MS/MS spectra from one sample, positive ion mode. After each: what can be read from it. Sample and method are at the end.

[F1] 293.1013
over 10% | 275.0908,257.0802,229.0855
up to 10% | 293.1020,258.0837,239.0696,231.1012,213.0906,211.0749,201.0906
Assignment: [M+H]+, C15H16O6, O(C)c1cc(O)c2c(c1)C1=CC(O)C(O)CC1(C)OC2=O, Altenuene [level 2]. RT 1.1 min.
Assigned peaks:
  m/z 201.0906 C13H13O2+ (loss of C2H4O4)
  m/z 211.0749 C14H11O2+ (loss of CH6O4)
  m/z 213.0906 C14H13O2+ (loss of CH4O4)
  m/z 229.0855 C14H13O3+ (loss of CH2O2 + H2O)
  m/z 231.1012 C14H15O3+ (loss of CH2O3)
  m/z 239.0696 C15H11O3+ (loss of 3 H2O)
  m/z 257.0802 C15H13O4+ (loss of 2 H2O)
  m/z 275.0908 C15H15O5+ (loss of H2O)
  m/z 293.1020 C15H17O6+ precursor

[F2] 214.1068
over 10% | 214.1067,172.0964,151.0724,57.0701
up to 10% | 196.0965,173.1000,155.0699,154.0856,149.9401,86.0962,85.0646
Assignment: The ion is C10H16NO4+. Confidence 1.00. RT 1.1 min.
Assigned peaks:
  m/z 57.0701 C4H9+
  m/z 85.0646 C5H9O+
  m/z 86.0962 C5H12N+
  m/z 154.0856 C8H12NO2+ (loss of C2H4O2)
  m/z 155.0699 C8H11O3+ (loss of C2H5NO)
  m/z 172.0964 C8H14NO3+ (loss of C2H2O)
  m/z 196.0965 C10H14NO3+ (loss of H2O)
  m/z 214.1067 C10H16NO4+ precursor

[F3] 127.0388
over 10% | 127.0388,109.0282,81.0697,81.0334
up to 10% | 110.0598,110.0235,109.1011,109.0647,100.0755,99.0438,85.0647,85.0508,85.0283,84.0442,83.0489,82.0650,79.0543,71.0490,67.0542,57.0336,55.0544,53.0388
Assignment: The ion is C6H7O3+. Confidence 1.00. RT 1.2 min.
Assigned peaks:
  m/z 53.0388 C4H5+ (loss of C2H2O3)
  m/z 55.0544 C4H7+ (loss of C2O3)
  m/z 57.0336 C3H5O+ (loss of C3H2O2)
  m/z 71.0490 C4H7O+ (loss of C2O2)
  m/z 81.0334 C5H5O+ (loss of CH2O2)
  m/z 83.0489 C5H7O+ (loss of CO2)
  m/z 85.0283 C4H5O2+ (loss of C2H2O)
  m/z 99.0438 C5H7O2+ (loss of CO)
  m/z 109.0282 C6H5O2+ (loss of H2O)
  m/z 127.0388 C6H7O3+ precursor

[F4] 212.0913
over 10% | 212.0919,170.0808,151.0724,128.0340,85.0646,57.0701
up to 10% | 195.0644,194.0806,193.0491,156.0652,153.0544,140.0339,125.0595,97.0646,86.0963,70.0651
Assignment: The ion is C10H14NO4+. Confidence 1.00. RT 1.2 min.
Assigned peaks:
  m/z 57.0701 C4H9+
  m/z 70.0651 C4H8N+
  m/z 85.0646 C5H9O+
  m/z 97.0646 C6H9O+
  m/z 125.0595 C7H9O2+ (loss of C3H5NO2)
  m/z 128.0340 C5H6NO3+ (loss of C5H8O)
  m/z 140.0339 C6H6NO3+ (loss of C4H8O)
  m/z 153.0544 C8H9O3+ (loss of C2H5NO)
  m/z 156.0652 C7H10NO3+ (loss of C3H4O)
  m/z 170.0808 C8H12NO3+ (loss of C2H2O)
  m/z 194.0806 C10H12NO3+ (loss of H2O)
  m/z 195.0644 C10H11O4+ (loss of NH3)
  m/z 212.0919 C10H14NO4+ precursor

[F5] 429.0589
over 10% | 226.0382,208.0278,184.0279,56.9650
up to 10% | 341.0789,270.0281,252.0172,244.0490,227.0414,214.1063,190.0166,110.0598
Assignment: Unassigned. RT 1.2 min.

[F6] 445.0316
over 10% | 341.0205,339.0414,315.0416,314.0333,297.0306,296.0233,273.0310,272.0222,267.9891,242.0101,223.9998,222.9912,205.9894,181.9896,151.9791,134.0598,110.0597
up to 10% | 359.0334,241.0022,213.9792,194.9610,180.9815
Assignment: No annotation. RT 1.2 min.

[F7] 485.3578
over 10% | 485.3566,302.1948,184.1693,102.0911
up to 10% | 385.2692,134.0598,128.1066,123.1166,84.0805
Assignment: C26H49N2O6+; most likely C26H48N2O6 as [M+H]+. No structure assigned. Confidence 0.97. RT 1.2 min.
Structure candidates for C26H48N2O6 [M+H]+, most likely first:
  0.49 CC1(C)CC(OC(=O)CCC(=O)OC2CC(C)(C)N(CCO)C(C)(C)C2)CC(C)(C)N1CCO
  0.05 CCON1C(C)(C)CC(OC(=O)CCC(=O)OC2CC(C)(C)N(OCC)C(C)(C)C2)CC1(C)C
  0.46 something else
Assigned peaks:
  m/z 84.0805 C5H10N+
  m/z 102.0911 C5H12NO+
  m/z 123.1166 C9H15+
  m/z 128.1066 C7H14NO+
  m/z 134.0598 C8H8NO+
  m/z 184.1693 C11H22NO+
  m/z 302.1948 C15H28NO5+
  m/z 385.2692 C20H37N2O5+
  m/z 485.3566 C26H49N2O6+ precursor

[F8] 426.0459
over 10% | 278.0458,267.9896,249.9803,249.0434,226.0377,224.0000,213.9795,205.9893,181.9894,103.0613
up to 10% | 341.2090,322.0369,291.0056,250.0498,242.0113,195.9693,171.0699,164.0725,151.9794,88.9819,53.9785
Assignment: Unassigned. RT 1.2 min.

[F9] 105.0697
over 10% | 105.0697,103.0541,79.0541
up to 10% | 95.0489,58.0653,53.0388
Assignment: The ion is C8H9+. Possibly formed in the source. Confidence 1.00. RT 1.2 min.
Assigned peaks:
  m/z 53.0388 C4H5+ (loss of C4H4)
  m/z 79.0541 C6H7+ (loss of C2H2)
  m/z 105.0697 C8H9+ precursor

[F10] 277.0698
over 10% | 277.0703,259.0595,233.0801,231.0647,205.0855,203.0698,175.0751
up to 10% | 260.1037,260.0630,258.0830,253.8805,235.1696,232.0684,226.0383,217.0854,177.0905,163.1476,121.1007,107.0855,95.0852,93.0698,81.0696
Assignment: C14H13O6+; most likely C14H12O6 as [M+H]+. No structure assigned. Confidence 0.96. RT 1.2 min.
Assigned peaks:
  m/z 81.0696 C6H9+
  m/z 93.0698 C7H9+
  m/z 175.0751 C11H11O2+
  m/z 177.0905 C11H13O2+ (loss of C3O4)
  m/z 203.0698 C12H11O3+ (loss of C2H2O3)
  m/z 205.0855 C12H13O3+ (loss of C2O3)
  m/z 231.0647 C13H11O4+ (loss of CH2O2)
  m/z 233.0801 C13H13O4+ (loss of CO2)
  m/z 259.0595 C14H11O5+ (loss of H2O)
  m/z 277.0703 C14H13O6+ precursor

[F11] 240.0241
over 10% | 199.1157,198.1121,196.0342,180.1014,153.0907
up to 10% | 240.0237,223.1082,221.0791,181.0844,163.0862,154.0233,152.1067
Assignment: Unknown. RT 1.3 min.

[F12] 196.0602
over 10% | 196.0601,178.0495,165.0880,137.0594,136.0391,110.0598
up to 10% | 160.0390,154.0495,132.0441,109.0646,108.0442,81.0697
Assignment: C9H10NO4+; most likely C9H9NO4 as [M+H]+. No structure assigned. Confidence 1.00. RT 1.3 min.
Assigned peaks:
  m/z 81.0697 C6H9+
  m/z 108.0442 C6H6NO+ (loss of C3H4O3)
  m/z 109.0646 C7H9O+ (loss of C2HNO3)
  m/z 110.0598 C6H8NO+ (loss of C3H2O3)
  m/z 132.0441 C8H6NO+ (loss of CH2O2 + H2O)
  m/z 136.0391 C7H6NO2+ (loss of C2H4O2)
  m/z 137.0594 C8H9O2+ (loss of CHNO2)
  m/z 154.0495 C7H8NO3+ (loss of C2H2O)
  m/z 160.0390 C9H6NO2+ (loss of 2 H2O)
  m/z 178.0495 C9H8NO3+ (loss of H2O)
  m/z 196.0601 C9H10NO4+ precursor

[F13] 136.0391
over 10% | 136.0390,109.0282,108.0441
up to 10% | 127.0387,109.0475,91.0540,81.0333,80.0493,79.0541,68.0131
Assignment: The ion is C7H6NO2+. Confidence 0.98. RT 1.3 min.
Assigned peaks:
  m/z 68.0131 C3H2NO+ (loss of C4H4O)
  m/z 80.0493 C5H6N+ (loss of C2O2)
  m/z 81.0333 C5H5O+ (loss of C2HNO)
  m/z 108.0441 C6H6NO+ (loss of CO)
  m/z 109.0282 C6H5O2+ (loss of HCN)
  m/z 136.0390 C7H6NO2+ precursor

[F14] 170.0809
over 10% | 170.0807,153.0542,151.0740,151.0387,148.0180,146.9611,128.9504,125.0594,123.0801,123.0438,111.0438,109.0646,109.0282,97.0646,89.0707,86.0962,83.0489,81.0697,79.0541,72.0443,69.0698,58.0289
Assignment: The ion is C8H12NO3+. Confidence 1.00. RT 1.3 min.
Assigned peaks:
  m/z 58.0289 C2H4NO+
  m/z 69.0698 C5H9+
  m/z 72.0443 C3H6NO+ (loss of C5H6O2)
  m/z 79.0541 C6H7+ (loss of C2H5NO3)
  m/z 81.0697 C6H9+ (loss of C2H3NO3)
  m/z 83.0489 C5H7O+ (loss of C3H5NO2)
  m/z 86.0962 C5H12N+ (loss of C3O3)
  m/z 97.0646 C6H9O+ (loss of C2H3NO2)
  m/z 109.0282 C6H5O2+ (loss of C2H7NO)
  m/z 109.0646 C7H9O+ (loss of CH3NO2)
  m/z 111.0438 C6H7O2+ (loss of C2H5NO)
  m/z 123.0438 C7H7O2+ (loss of CH5NO)
  m/z 125.0594 C7H9O2+ (loss of CH3NO)
  m/z 153.0542 C8H9O3+ (loss of NH3)
  m/z 170.0807 C8H12NO3+ precursor

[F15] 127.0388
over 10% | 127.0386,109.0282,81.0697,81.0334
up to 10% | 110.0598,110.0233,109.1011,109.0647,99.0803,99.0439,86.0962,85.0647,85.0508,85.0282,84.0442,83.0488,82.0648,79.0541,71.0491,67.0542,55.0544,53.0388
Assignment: The ion is C6H7O3+. Confidence 1.00. RT 1.3 min.
Assigned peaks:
  m/z 53.0388 C4H5+ (loss of C2H2O3)
  m/z 55.0544 C4H7+ (loss of C2O3)
  m/z 71.0491 C4H7O+ (loss of C2O2)
  m/z 81.0334 C5H5O+ (loss of CH2O2)
  m/z 83.0488 C5H7O+ (loss of CO2)
  m/z 85.0282 C4H5O2+ (loss of C2H2O)
  m/z 99.0439 C5H7O2+ (loss of CO)
  m/z 109.0282 C6H5O2+ (loss of H2O)
  m/z 127.0386 C6H7O3+ precursor

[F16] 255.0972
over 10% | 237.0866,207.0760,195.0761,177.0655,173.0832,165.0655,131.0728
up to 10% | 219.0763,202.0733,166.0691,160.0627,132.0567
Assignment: The ion is C11H15N2O5+. Confidence 1.00. RT 1.4 min.
Assigned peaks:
  m/z 131.0728 C9H9N+•
  m/z 165.0655 C8H9N2O2+ (loss of C3H6O3)
  m/z 177.0655 C9H9N2O2+ (loss of C2H6O3)
  m/z 195.0761 C9H11N2O3+ (loss of C2H4O2)
  m/z 207.0760 C10H11N2O3+ (loss of CH4O2)
  m/z 219.0763 C11H11N2O3+ (loss of 2 H2O)
  m/z 237.0866 C11H13N2O4+ (loss of H2O)

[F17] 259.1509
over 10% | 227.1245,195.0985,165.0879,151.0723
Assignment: C9H19N6O3+; most likely C9H18N6O3 as [M+H]+. No structure assigned. Likely class: Triazines. Confidence 0.97. RT 1.4 min.
Structure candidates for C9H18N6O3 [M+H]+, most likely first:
  0.45 COCNc1nc(NCOC)nc(NCOC)n1
  0.24 COCNc1nc(N)nc(N(COC)COC)n1
  0.31 something else
Assigned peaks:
  m/z 165.0879 C6H9N6+ (loss of C3H10O3)
  m/z 195.0985 C7H11N6O+ (loss of C2H8O2)
  m/z 227.1245 C8H15N6O2+ (loss of CH4O)

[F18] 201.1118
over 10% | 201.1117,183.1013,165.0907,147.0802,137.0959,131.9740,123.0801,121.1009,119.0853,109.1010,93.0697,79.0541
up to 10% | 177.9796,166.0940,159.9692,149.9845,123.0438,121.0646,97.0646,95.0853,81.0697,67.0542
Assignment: The ion is C10H17O4+. Confidence 1.00. RT 1.4 min.
Assigned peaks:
  m/z 67.0542 C5H7+
  m/z 79.0541 C6H7+
  m/z 81.0697 C6H9+
  m/z 93.0697 C7H9+
  m/z 95.0853 C7H11+
  m/z 97.0646 C6H9O+
  m/z 109.1010 C8H13+ (loss of C2H4O4)
  m/z 119.0853 C9H11+ (loss of CH6O4)
  m/z 121.0646 C8H9O+ (loss of C2H8O3)
  m/z 121.1009 C9H13+ (loss of CH4O4)
  m/z 123.0438 C7H7O2+ (loss of C3H10O2)
  m/z 123.0801 C8H11O+ (loss of C2H6O3)
  m/z 137.0959 C9H13O+ (loss of CH2O2 + H2O)
  m/z 147.0802 C10H11O+ (loss of 3 H2O)
  m/z 165.0907 C10H13O2+ (loss of 2 H2O)
  m/z 183.1013 C10H15O3+ (loss of H2O)
  m/z 201.1117 C10H17O4+ precursor

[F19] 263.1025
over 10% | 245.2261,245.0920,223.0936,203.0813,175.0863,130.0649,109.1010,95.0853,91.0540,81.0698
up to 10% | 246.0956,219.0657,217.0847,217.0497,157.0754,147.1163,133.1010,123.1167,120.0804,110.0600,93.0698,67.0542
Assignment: C13H15N2O4+; most likely C13H14N2O4 as [M+H]+. No structure assigned. Confidence 0.98. RT 1.4 min.
Structure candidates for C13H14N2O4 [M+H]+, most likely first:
  0.46 O=C(O)CC1NC(=O)C(Cc2ccccc2)NC1=O
  0.54 something else
Assigned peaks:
  m/z 67.0542 C5H7+
  m/z 81.0698 C6H9+
  m/z 91.0540 C7H7+
  m/z 93.0698 C7H9+
  m/z 95.0853 C7H11+
  m/z 110.0600 C6H8NO+
  m/z 120.0804 C8H10N+
  m/z 130.0649 C9H8N+
  m/z 133.1010 C10H13+
  m/z 147.1163 C11H15+
  m/z 157.0754 C10H9N2+
  m/z 175.0863 C10H11N2O+ (loss of C3H4O3)
  m/z 203.0813 C11H11N2O2+ (loss of C2H4O2)
  m/z 217.0497 C12H9O4+ (loss of CH6N2)
  m/z 219.0657 C12H11O4+ (loss of CH4N2)
  m/z 245.0920 C13H13N2O3+ (loss of H2O)

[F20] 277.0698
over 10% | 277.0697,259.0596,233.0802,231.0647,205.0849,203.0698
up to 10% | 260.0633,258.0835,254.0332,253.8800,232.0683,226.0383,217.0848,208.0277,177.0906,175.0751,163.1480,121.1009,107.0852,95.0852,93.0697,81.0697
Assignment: C14H13O6+; most likely C14H12O6 as [M+H]+. No structure assigned. Confidence 0.95. RT 1.4 min.
Assigned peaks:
  m/z 81.0697 C6H9+
  m/z 93.0697 C7H9+
  m/z 175.0751 C11H11O2+
  m/z 177.0906 C11H13O2+ (loss of C3O4)
  m/z 203.0698 C12H11O3+ (loss of C2H2O3)
  m/z 205.0849 C12H13O3+ (loss of C2O3)
  m/z 231.0647 C13H11O4+ (loss of CH2O2)
  m/z 233.0802 C13H13O4+ (loss of CO2)
  m/z 259.0596 C14H11O5+ (loss of H2O)
  m/z 277.0697 C14H13O6+ precursor

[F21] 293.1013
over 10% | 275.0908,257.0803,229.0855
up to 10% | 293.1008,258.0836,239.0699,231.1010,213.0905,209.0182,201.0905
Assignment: Level 2: Altenuene | C15H16O6 | [M+H]+ | COc1cc(O)c2c(c1)C1=CC(O)C(O)CC1(C)OC2=O. RT 1.4 min.
Assigned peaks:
  m/z 201.0905 C13H13O2+ (loss of C2H4O4)
  m/z 213.0905 C14H13O2+ (loss of CH4O4)
  m/z 229.0855 C14H13O3+ (loss of CH2O2 + H2O)
  m/z 231.1010 C14H15O3+ (loss of CH2O3)
  m/z 239.0699 C15H11O3+ (loss of 3 H2O)
  m/z 257.0803 C15H13O4+ (loss of 2 H2O)
  m/z 275.0908 C15H15O5+ (loss of H2O)
  m/z 293.1008 C15H17O6+ precursor

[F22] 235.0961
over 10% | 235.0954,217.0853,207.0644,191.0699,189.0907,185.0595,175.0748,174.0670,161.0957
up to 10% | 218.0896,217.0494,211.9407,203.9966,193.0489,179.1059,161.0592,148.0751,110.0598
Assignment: C13H15O4+; most likely C13H14O4 as [M+H]+. No structure assigned. Confidence 0.82. RT 1.4 min.
Assigned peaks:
  m/z 161.0592 C10H9O2+ (loss of C3H6O2)
  m/z 161.0957 C11H13O+ (loss of C2H2O3)
  m/z 174.0670 C11H10O2+•
  m/z 175.0748 C11H11O2+ (loss of C2H4O2)
  m/z 179.1059 C11H15O2+ (loss of C2O2)
  m/z 185.0595 C12H9O2+ (loss of CH6O2)
  m/z 189.0907 C12H13O2+ (loss of CH2O2)
  m/z 191.0699 C11H11O3+ (loss of C2H4O)
  m/z 193.0489 C10H9O4+ (loss of C3H6)
  m/z 207.0644 C11H11O4+ (loss of C2H4)
  m/z 217.0853 C13H13O3+ (loss of H2O)
  m/z 235.0954 C13H15O4+ precursor

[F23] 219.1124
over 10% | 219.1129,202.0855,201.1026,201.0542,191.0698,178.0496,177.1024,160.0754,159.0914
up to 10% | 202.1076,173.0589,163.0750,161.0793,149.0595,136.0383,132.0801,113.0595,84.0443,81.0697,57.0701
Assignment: C12H15N2O2+; most likely C12H14N2O2 as [M+H]+. No structure assigned. Likely class: Indoles and derivatives. Confidence 0.80. RT 1.5 min.
Assigned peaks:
  m/z 57.0701 C4H9+
  m/z 81.0697 C6H9+
  m/z 84.0443 C4H6NO+
  m/z 113.0595 C6H9O2+
  m/z 132.0801 C9H10N+ (loss of C3H5NO2)
  m/z 136.0383 C7H6NO2+ (loss of C5H9N)
  m/z 149.0595 C9H9O2+ (loss of C3H6N2)
  m/z 159.0914 C10H11N2+ (loss of C2H4O2)
  m/z 160.0754 C10H10NO+ (loss of C2H5NO)
  m/z 163.0750 C10H11O2+ (loss of C2H4N2)
  m/z 173.0589 C11H9O2+ (loss of CH6N2)
  m/z 177.1024 C10H13N2O+ (loss of C2H2O)
  m/z 201.1026 C12H13N2O+ (loss of H2O)
  m/z 202.0855 C12H12NO2+ (loss of NH3)
  m/z 219.1129 C12H15N2O2+ precursor

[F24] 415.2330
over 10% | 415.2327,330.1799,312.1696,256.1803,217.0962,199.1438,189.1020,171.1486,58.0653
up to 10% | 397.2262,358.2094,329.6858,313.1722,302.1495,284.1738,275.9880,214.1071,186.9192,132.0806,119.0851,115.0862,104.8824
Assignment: [M+H]+ of C22H30N4O4. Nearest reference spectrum Tentoxin, CC(C)CC1NC(=O)C(C)N(C)C(=O)CNC(=O)C(=Cc2ccccc2)N(C)C1=O; the fit is partial, so an isomer is as likely. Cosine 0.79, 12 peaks. RT 1.5 min.
Assigned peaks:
  m/z 58.0653 C3H8N+
  m/z 115.0862 C5H11N2O+
  m/z 132.0806 C9H10N+
  m/z 171.1486 C9H19N2O+
  m/z 189.1020 C11H13N2O+
  m/z 199.1438 C10H19N2O2+
  m/z 217.0962 C12H13N2O2+
  m/z 256.1803 C16H22N3+
  m/z 302.1495 C16H20N3O3+
  m/z 312.1696 C18H22N3O2+
  m/z 330.1799 C18H24N3O3+ (loss of C4H7NO)
  m/z 415.2327 C22H31N4O4+ precursor

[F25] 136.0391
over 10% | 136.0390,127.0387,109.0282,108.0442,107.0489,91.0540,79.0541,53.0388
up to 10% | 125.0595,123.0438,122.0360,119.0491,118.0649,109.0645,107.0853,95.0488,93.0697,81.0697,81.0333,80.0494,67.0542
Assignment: The ion is C7H6NO2+. Confidence 0.98. RT 1.5 min.
Assigned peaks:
  m/z 53.0388 C4H5+ (loss of C3HNO2)
  m/z 80.0494 C5H6N+ (loss of C2O2)
  m/z 81.0333 C5H5O+ (loss of C2HNO)
  m/z 108.0442 C6H6NO+ (loss of CO)
  m/z 109.0282 C6H5O2+ (loss of HCN)
  m/z 136.0390 C7H6NO2+ precursor

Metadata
Organism or sample type: Alternaria
Mass spectrometer: Q Exactive
Study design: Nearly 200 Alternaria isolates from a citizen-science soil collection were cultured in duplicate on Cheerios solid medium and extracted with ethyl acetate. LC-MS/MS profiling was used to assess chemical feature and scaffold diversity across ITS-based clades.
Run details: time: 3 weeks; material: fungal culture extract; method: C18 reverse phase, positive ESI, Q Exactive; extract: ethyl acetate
Project: Chemical and Genetic Fungal Diversity
Keywords: LCMS, ALTERNARIA
MassIVE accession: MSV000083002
